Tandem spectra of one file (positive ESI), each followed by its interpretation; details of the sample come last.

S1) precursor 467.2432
+++ (over 30%) at m/z 383.186 [C23H27O5+].
++ (10 to 30%) at m/z 259.133 [C16H19O3+] 384.189 425.233 [C26H33O5+].
+ (up to 10%) at m/z 189.091 205.087 [C12H13O3+] 205.123 217.087 220.147 231.139 [C15H19O2+] 341.138 [C20H21O5+] 355.193 [C22H27O4+] 426.237.
Interpretation: Ion formula probably C28H35O6+. Estimated probability 0.84. Elutes at 327 s.

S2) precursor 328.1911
+++ (over 30%) at m/z 258.149 [C16H20NO2+] 286.144 [C17H20NO3+].
++ (10 to 30%) at m/z 269.117 [C17H17O3+] 328.192 [precursor].
+ (up to 10%) at m/z 95.086 251.107 [C17H15O2+] 272.077 287.150 300.196 [C19H26NO2+].
Interpretation: Composition C20H26NO3+; not identified further. Estimated probability 0.96. Elutes at 327 s.

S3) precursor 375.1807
+++ (over 30%) at m/z 273.113 [C16H17O4+] 315.160 [C19H23O4+].
++ (10 to 30%) at m/z 274.116 316.163.
+ (up to 10%) at m/z 71.050 [C4H7O+] 95.085 97.065 99.044 115.075 123.081 165.091 [C10H13O2+] 273.083.
Interpretation: Ion C21H27O6+, likely [M+H]+ of C21H26O6; structure open. Estimated probability 0.97. Elutes at 327 s.

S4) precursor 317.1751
+++ (over 30%) at m/z 275.128 [C16H19O4+] 317.176 [precursor].
++ (10 to 30%) at m/z 95.086 [C7H11+] 97.065 [C6H9O+] 99.044 [C5H7O2+] 123.080 151.076 [C9H11O2+] 276.131.
+ (up to 10%) at m/z 101.059 [C5H9O2+] 115.076 [C6H11O2+] 229.122 247.133 [C15H19O3+] 257.116 271.170 [C18H23O2+].
Interpretation: Ion C19H25O4+, likely [M+H]+ of C19H24O4; structure open. Estimated probability 0.95. Elutes at 328 s.

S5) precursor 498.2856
+++ (over 30%) at m/z 383.186 [C23H27O5+] 425.234 [C26H33O5+].
++ (10 to 30%) at m/z 355.154 [C21H23O5+].
+ (up to 10%) at m/z 101.041 193.087 [C11H13O3+] 205.088 259.133 [C16H19O3+].
Interpretation: Ion formula probably C29H40NO6+. Estimated probability 0.62. Elutes at 328 s.

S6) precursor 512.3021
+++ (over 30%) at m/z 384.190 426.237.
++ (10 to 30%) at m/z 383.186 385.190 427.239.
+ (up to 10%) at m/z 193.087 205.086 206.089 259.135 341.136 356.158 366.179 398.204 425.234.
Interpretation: Unassigned. Elutes at 329 s.

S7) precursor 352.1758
+++ (over 30%) at m/z 85.065 [C5H9O+] 95.049 [C6H7O+] 127.076 [C7H11O2+] 155.071 [C8H11O3+] 179.071 [C10H11O3+].
++ (10 to 30%) at m/z 67.055 [C5H7+] 141.055 [C7H9O3+] 233.117 [C14H17O3+] 275.129 [C16H19O4+].
+ (up to 10%) at m/z 123.044 123.081 135.081 [C9H11O+] 229.122 [C15H17O2+] 247.133 [C15H19O3+].
Interpretation: Composition C18H26NO6+; not identified further. Estimated probability 0.99. Elutes at 330 s.

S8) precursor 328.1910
+++ (over 30%) at m/z 286.144 [C17H20NO3+].
++ (10 to 30%) at m/z 244.097 [C14H14NO3+] 253.110 [C16H15NO2+•] 258.149 [C16H20NO2+] 268.134 [C17H18NO2+] 269.115 287.150 328.191 [precursor].
+ (up to 10%) at m/z 240.139 [C16H18NO+] 251.107 [C17H15O2+] 256.097 [C15H14NO3+] 259.155 270.113 [C16H16NO3+] 300.197 [C19H26NO2+].
Interpretation: Composition C20H26NO3+; not identified further. Estimated probability 0.96. Elutes at 330 s.

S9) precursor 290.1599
+++ (over 30%) at m/z 127.076 [C7H11O2+] 169.086 [C9H13O3+].
++ (10 to 30%) at m/z 95.086 [C7H11+] 97.065 [C6H9O+] 99.044 [C5H7O2+] 101.060 [C5H9O2+] 109.065 [C7H9O+] 111.044 [C6H7O2+] 123.081 139.113 [C9H15O+] 167.107 [C10H15O2+] 227.128 [C12H19O4+].
+ (up to 10%) at m/z 121.101 [C9H13+] 249.185.
Interpretation: Ion C13H24NO6+, likely [M+NH4]+ of C13H20O6; structure open. Estimated probability 0.92. Elutes at 332 s.

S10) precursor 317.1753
+++ (over 30%) at m/z 317.175 [precursor].
++ (10 to 30%) at m/z 275.129 [C16H19O4+].
+ (up to 10%) at m/z 95.086 [C7H11+] 97.065 [C6H9O+] 99.044 [C5H7O2+] 101.060 [C5H9O2+] 111.044 [C6H7O2+] 115.075 [C6H11O2+] 123.081 169.086 [C9H13O3+] 215.107 [C14H15O2+] 229.123 [C15H17O2+] 257.118 [C16H17O3+] 271.169 [C18H23O2+].
Interpretation: Composition C19H25O4+; not identified further. Estimated probability 1.00. Elutes at 333 s.

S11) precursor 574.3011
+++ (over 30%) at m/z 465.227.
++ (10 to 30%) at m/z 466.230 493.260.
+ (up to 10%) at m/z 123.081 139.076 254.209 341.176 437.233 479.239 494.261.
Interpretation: No annotation. Elutes at 333 s.

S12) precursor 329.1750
+++ (over 30%) at m/z 165.091 [C10H13O2+].
++ (10 to 30%) at m/z 269.117 [C17H17O3+] 287.129 [C17H19O4+] 329.175 [precursor].
+ (up to 10%) at m/z 109.101 [C8H13+] 123.043 123.081 137.058 137.096 [C9H13O+] 151.076 [C9H11O2+] 179.070 [C10H11O3+] 251.107 [C17H15O2+] 255.121 259.132.
Interpretation: Composition C20H25O4+; not identified further. Estimated probability 1.00. Elutes at 336 s.

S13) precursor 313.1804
+++ (over 30%) at m/z 98.984 135.081 [C9H11O+] 163.076 [C10H11O2+] 225.127 [C16H17O+] 243.138 [C16H19O2+] 253.122 [C17H17O2+] 271.133 [C17H19O3+] 285.185 [C19H25O2+].
++ (10 to 30%) at m/z 181.084 229.087 [C14H13O3+] 235.112 [C17H15O+] 238.099 [C16H14O2+•] 253.086 313.180 [precursor].
Interpretation: Ion C20H25O3+, likely [M+H]+ of C20H24O3; structure open. Estimated probability 0.92. Elutes at 338 s.

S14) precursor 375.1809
+++ (over 30%) at m/z 273.113 [C16H17O4+] 315.160 [C19H23O4+].
++ (10 to 30%) at m/z 316.163.
+ (up to 10%) at m/z 97.065 274.116.
Interpretation: Ion C21H27O6+, likely [M+H]+ of C21H26O6; structure open. Estimated probability 0.99. Elutes at 339 s.

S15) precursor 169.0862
+++ (over 30%) at m/z 81.070 [C6H9+] 109.065 [C7H9O+] 111.044 [C6H7O2+] 123.081 169.086 [precursor].
++ (10 to 30%) at m/z 127.076 [C7H11O2+] 146.030 151.076 [C9H11O2+].
+ (up to 10%) at m/z 69.034 [C4H5O+] 85.065 [C5H9O+] 86.956 95.086 [C7H11+] 99.081 [C6H11O+] 128.019.
Interpretation: Composition C9H13O3+; not identified further. Estimated probability 1.00. Elutes at 339 s.

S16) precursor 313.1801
+++ (over 30%) at m/z 135.081 [C9H11O+] 163.076 [C10H11O2+] 225.128 [C16H17O+] 243.138 [C16H19O2+] 253.123 [C17H17O2+] 254.126 271.133 [C17H19O3+].
++ (10 to 30%) at m/z 149.060 [C9H9O2+] 213.091 [C14H13O2+] 235.112 [C17H15O+] 238.099 [C16H14O2+•] 244.141 285.185 [C19H25O2+] 313.181 [precursor].
Interpretation: Ion C20H25O3+, likely [M+H]+ of C20H24O3; structure open. Estimated probability 0.93. Elutes at 340 s.

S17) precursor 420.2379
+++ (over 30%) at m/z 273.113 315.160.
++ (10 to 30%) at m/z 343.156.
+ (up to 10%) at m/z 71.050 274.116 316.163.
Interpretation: Not annotated. Elutes at 340 s.

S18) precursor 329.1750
+++ (over 30%) at m/z 71.050 [C4H7O+] 241.122 [C16H17O2+] 259.133 [C16H19O3+].
++ (10 to 30%) at m/z 217.086 [C13H13O3+] 231.138 [C15H19O2+] 260.137 269.117 [C17H17O3+].
+ (up to 10%) at m/z 97.065 [C6H9O+] 109.102 [C8H13+] 189.092 [C12H13O2+] 197.079 255.121 287.128 [C17H19O4+] 310.311.
Interpretation: Composition C20H25O4+; not identified further. Estimated probability 1.00. Elutes at 343 s.

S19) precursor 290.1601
+++ (over 30%) at m/z 127.076 [C7H11O2+] 169.086 [C9H13O3+].
++ (10 to 30%) at m/z 97.065 [C6H9O+] 101.060 [C5H9O2+] 109.065 [C7H9O+] 111.045 [C6H7O2+] 115.076 [C6H11O2+] 123.081 139.112 [C9H15O+] 157.122 [C9H17O2+] 167.108 [C10H15O2+] 185.118 [C10H17O3+].
+ (up to 10%) at m/z 113.060 [C6H9O2+] 227.129 [C12H19O4+].
Interpretation: Composition C13H24NO6+; not identified further. Estimated probability 0.99. Elutes at 343 s.

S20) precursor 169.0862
+++ (over 30%) at m/z 81.070 [C6H9+] 109.065 [C7H9O+] 111.044 [C6H7O2+] 123.081 169.086 [precursor].
++ (10 to 30%) at m/z 127.076 [C7H11O2+] 128.020 146.030.
+ (up to 10%) at m/z 79.055 [C6H7+] 89.060 [C4H9O2+] 95.086 [C7H11+] 99.080 [C6H11O+] 109.101 151.075 [C9H11O2+].
Interpretation: Composition C9H13O3+; not identified further. Estimated probability 1.00. Elutes at 345 s.

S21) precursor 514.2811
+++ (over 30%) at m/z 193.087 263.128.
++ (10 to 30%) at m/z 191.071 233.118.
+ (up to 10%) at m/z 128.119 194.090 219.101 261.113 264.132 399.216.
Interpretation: Unknown. Elutes at 347 s.

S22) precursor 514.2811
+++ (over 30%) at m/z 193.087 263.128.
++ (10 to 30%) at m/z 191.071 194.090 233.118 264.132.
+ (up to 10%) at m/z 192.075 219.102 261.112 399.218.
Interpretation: No annotation. Elutes at 348 s.

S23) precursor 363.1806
+++ (over 30%) at m/z 261.113 [C15H17O4+] 289.107 [C16H17O5+].
++ (10 to 30%) at m/z 233.118 [C14H17O3+] 247.061 [C13H11O5+] 331.155 [C19H23O5+].
+ (up to 10%) at m/z 219.065 [C12H11O4+] 231.065 [C13H11O4+] 255.102 271.097 273.114 [C16H17O4+] 288.099 290.111 293.139 303.160.
Interpretation: Ion C20H27O6+, likely [M+H]+ of C20H26O6; structure open. Estimated probability 0.97. Elutes at 348 s.

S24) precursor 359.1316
+++ (over 30%) at m/z 359.132 [precursor].
++ (10 to 30%) at m/z 68.998 [C3HO2+] 111.044 [C6H7O2+] 193.032 [C10H9O2S+] 299.074 [C17H15O3S+] 316.078 [C17H16O4S+•] 331.100 [C18H19O4S+] 331.137 [C19H23O3S+].
+ (up to 10%) at m/z 163.075 [C10H11O2+] 178.066 179.053 [C10H11OS+] 289.053 [C15H13O4S+] 317.085 [C17H17O4S+] 344.106.
Interpretation: Ion formula probably C20H23O4S+. Estimated probability 0.64. Elutes at 352 s.

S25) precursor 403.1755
+++ (over 30%) at m/z 283.133 [C18H19O3+] 311.128 [C19H19O4+] 343.156 [C20H23O5+] 403.175 [precursor].
++ (10 to 30%) at m/z 111.044 [C6H7O2+] 192.078 [C11H12O3+•] 223.096 241.087 [C15H13O3+] 312.135 315.159 [C19H23O4+] 329.138 359.132.
+ (up to 10%) at m/z 273.113 [C16H17O4+] 339.125 [C20H19O5+].
Interpretation: Ion C22H27O7+, likely [M+H]+ of C22H26O7; structure open. Estimated probability 0.93. Elutes at 354 s.

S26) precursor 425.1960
+++ (over 30%) at m/z 235.097 [C13H15O4+] 382.141 [C22H22O6+•] 383.148 [C22H23O6+].
++ (10 to 30%) at m/z 107.967 205.086 [C12H13O3+] 341.102 [C19H17O6+] 341.140 [C20H21O5+] 361.181 [C24H25O3+] 365.139 [C22H21O5+] 383.187 [C23H27O5+] 425.197 [precursor].
+ (up to 10%) at m/z 337.144 [C21H21O4+] 368.123 380.129.
Interpretation: Ion formula probably C25H29O6+. Another ion of the same compound would help confirm this. Estimated probability 0.64. Elutes at 355 s.

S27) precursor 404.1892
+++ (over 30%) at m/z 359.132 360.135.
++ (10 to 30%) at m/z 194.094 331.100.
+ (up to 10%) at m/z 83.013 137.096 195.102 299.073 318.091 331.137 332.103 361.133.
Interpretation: No confident match or formula. Elutes at 357 s.

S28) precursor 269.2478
+++ (over 30%) at m/z 69.070 [C5H9+] 83.086 [C6H11+] 95.086 [C7H11+] 109.101 [C8H13+] 123.117 [C9H15+] 137.133 [C10H17+].
++ (10 to 30%) at m/z 81.070 [C6H9+] 85.065 [C5H9O+] 97.101 [C7H13+] 121.101 [C9H13+] 127.112 [C8H15O+] 135.117 [C10H15+] 149.133 191.180 [C14H23+].
Interpretation: Ion C17H33O2+, likely [M+H]+ of C17H32O2; structure open. Estimated probability 0.86. Elutes at 362 s.
Ranked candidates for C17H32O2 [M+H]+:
- CC(O)CC1C(C)(O)CCC2C(C)(C)CCCC21C: 16%
- not listed: 84%

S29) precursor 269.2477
+++ (over 30%) at m/z 69.070 [C5H9+] 95.086 [C7H11+] 109.102 [C8H13+] 123.117 [C9H15+] 149.133.
++ (10 to 30%) at m/z 81.070 [C6H9+] 83.086 [C6H11+] 97.101 [C7H13+] 107.086 [C8H11+] 111.117 [C8H15+] 121.102 [C9H13+] 127.112 [C8H15O+] 135.117 [C10H15+] 163.148.
Interpretation: Ion C17H33O2+, likely [M+H]+ of C17H32O2; structure open. Estimated probability 0.86. Elutes at 368 s.
Ranked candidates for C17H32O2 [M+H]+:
- CC(O)CC1C(C)(O)CCC2C(C)(C)CCCC21C: 16%
- not listed: 84%

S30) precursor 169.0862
+++ (over 30%) at m/z 109.065 [C7H9O+] 123.081.
++ (10 to 30%) at m/z 81.070 [C6H9+] 111.044 [C6H7O2+] 127.076 [C7H11O2+] 146.030 169.086 [precursor].
+ (up to 10%) at m/z 89.060 [C4H9O2+] 95.086 [C7H11+] 110.069 111.081 [C7H11O+] 123.117 151.076 [C9H11O2+] 151.111.
Interpretation: Composition C9H13O3+; not identified further. Estimated probability 1.00. Elutes at 371 s.

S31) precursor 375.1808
+++ (over 30%) at m/z 301.144 [C18H21O4+].
++ (10 to 30%) at m/z 97.065 [C6H9O+] 99.044 [C5H7O2+] 109.065 [C7H9O+] 121.101 [C9H13+] 123.080 149.097 [C10H13O+] 169.086 [C9H13O3+] 177.092 [C11H13O2+] 287.164 [C18H23O3+] 302.146 315.159 [C19H23O4+] 333.133 [C18H21O6+].
+ (up to 10%) at m/z 357.168.
Interpretation: Composition C21H27O6+; not identified further. Estimated probability 1.00. Elutes at 371 s.

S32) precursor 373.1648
+++ (over 30%) at m/z 285.149 [C18H21O3+].
++ (10 to 30%) at m/z 243.102 [C15H15O3+] 271.097 [C16H15O4+] 286.152.
+ (up to 10%) at m/z 215.107 [C14H15O2+] 257.153 275.129.
Interpretation: Ion formula probably C21H25O6+. Estimated probability 0.81. Elutes at 374 s.

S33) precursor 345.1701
+++ (over 30%) at m/z 177.091 [C11H13O2+].
++ (10 to 30%) at m/z 135.044 [C8H7O2+] 149.097 [C10H13O+] 169.086 [C9H13O3+].
+ (up to 10%) at m/z 57.070 85.065 [C5H9O+] 105.034 107.967 109.065 121.065 123.081 163.076 178.095 179.107.
Interpretation: Ion C20H25O5+, likely [M+H]+ of C20H24O5; structure open. Estimated probability 0.97. Elutes at 375 s.

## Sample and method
Species: Homo sapiens
Mass spectrometer: Q Exactive
Treatment: peroxymonosulfate bleaching
Method: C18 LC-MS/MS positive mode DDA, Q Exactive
Material: tooth crown (enamel and dentin)
Data set: phase 3 300 human teeth samples
